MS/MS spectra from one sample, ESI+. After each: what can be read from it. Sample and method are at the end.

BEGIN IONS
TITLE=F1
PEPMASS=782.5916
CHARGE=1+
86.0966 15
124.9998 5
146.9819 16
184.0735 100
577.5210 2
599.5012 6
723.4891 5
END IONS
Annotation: Not annotated. It comes off at 564 s.

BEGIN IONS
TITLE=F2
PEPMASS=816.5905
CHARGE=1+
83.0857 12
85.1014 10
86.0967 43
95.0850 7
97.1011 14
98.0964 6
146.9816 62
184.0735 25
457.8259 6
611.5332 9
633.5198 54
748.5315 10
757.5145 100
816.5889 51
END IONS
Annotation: Likely formula C46H84NO7P ([M+Na]+, ion C46H84NNaO7P+). Likely class: Glycerophospholipids. (p = 0.90). It comes off at 565 s.
Assigned peaks: 83.0857 = C6H11+ | 85.1014 = C6H13+ | 86.0967 = C5H12N+ | 95.0850 = C7H11+ | 97.1011 = C7H13+ | 98.0964 = C6H12N+ | 146.9816 = C2H5NaO4P+ | 757.5145 = C43H75NaO7P+ (C3H9N lost) | 816.5889 = C46H84NNaO7P+ (precursor)

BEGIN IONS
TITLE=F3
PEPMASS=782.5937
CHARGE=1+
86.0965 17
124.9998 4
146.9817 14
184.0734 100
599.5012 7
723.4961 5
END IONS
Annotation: No confident match or formula. It comes off at 568 s.

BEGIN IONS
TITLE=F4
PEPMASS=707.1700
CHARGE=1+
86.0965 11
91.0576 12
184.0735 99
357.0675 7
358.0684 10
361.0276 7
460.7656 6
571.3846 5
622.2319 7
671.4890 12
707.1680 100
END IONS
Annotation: No annotation. It comes off at 576 s.

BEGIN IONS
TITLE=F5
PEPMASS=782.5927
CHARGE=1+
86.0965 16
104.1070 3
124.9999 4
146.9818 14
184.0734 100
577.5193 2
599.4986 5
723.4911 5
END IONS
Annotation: Unassigned. It comes off at 578 s.

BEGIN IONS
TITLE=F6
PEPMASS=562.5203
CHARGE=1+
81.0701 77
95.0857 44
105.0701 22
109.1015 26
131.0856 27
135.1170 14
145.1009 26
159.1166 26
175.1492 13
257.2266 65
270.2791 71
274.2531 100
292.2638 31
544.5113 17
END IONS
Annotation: [M+H]+ of Cer 36:3;O2, C36H67NO3. (p = 0.94). It comes off at 665 s.
Assigned peaks: 81.0701 = C6H9+ | 95.0857 = C7H11+ | 105.0701 = C8H9+ | 109.1015 = C8H13+ | 131.0856 = C10H11+ | 135.1170 = C10H15+ | 145.1009 = C11H13+ | 159.1166 = C12H15+ | 175.1492 = C13H19+ | 257.2266 = C19H29+ | 270.2791 = C17H36NO+ | 274.2531 = C19H32N+ | 292.2638 = C19H34NO+ | 544.5113 = C36H66NO2+ (H2O lost)

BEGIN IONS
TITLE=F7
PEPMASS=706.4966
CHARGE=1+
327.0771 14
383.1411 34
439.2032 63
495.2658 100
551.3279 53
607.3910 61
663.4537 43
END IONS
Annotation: Not annotated. It comes off at 704 s.

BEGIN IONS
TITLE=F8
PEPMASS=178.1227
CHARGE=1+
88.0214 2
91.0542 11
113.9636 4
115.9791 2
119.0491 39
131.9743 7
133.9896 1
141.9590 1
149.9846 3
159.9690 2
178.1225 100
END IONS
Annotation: The ion is C11H16NO+. (p = 1.00). It comes off at 881 s.
Assigned peaks: 91.0542 = C7H7+ (C4H9NO lost) | 119.0491 = C8H7O+ (C3H9N lost) | 178.1225 = C11H16NO+ (precursor)
Possible structures for C11H16NO [M]+ (probability): [(E)-2-(4-hydroxyphenyl)ethenyl]-trimethylazanium, C[N+](C)(C)C=Cc1ccc(O)cc1 12% | trimethyl(phenacyl)azanium, C[N+](C)(C)CC(=O)c1ccccc1 10% | trimethyl-(4-methylbenzoyl)azanium, Cc1ccc(C(=O)[N+](C)(C)C)cc1 6% | (2-formylphenyl)methyl-trimethylazanium, C[N+](C)(C)Cc1ccccc1C=O 5% | something else 67%

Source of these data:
Organism: Tunicata
Instrument: 6545 Q-TOF LC/MS
Preparation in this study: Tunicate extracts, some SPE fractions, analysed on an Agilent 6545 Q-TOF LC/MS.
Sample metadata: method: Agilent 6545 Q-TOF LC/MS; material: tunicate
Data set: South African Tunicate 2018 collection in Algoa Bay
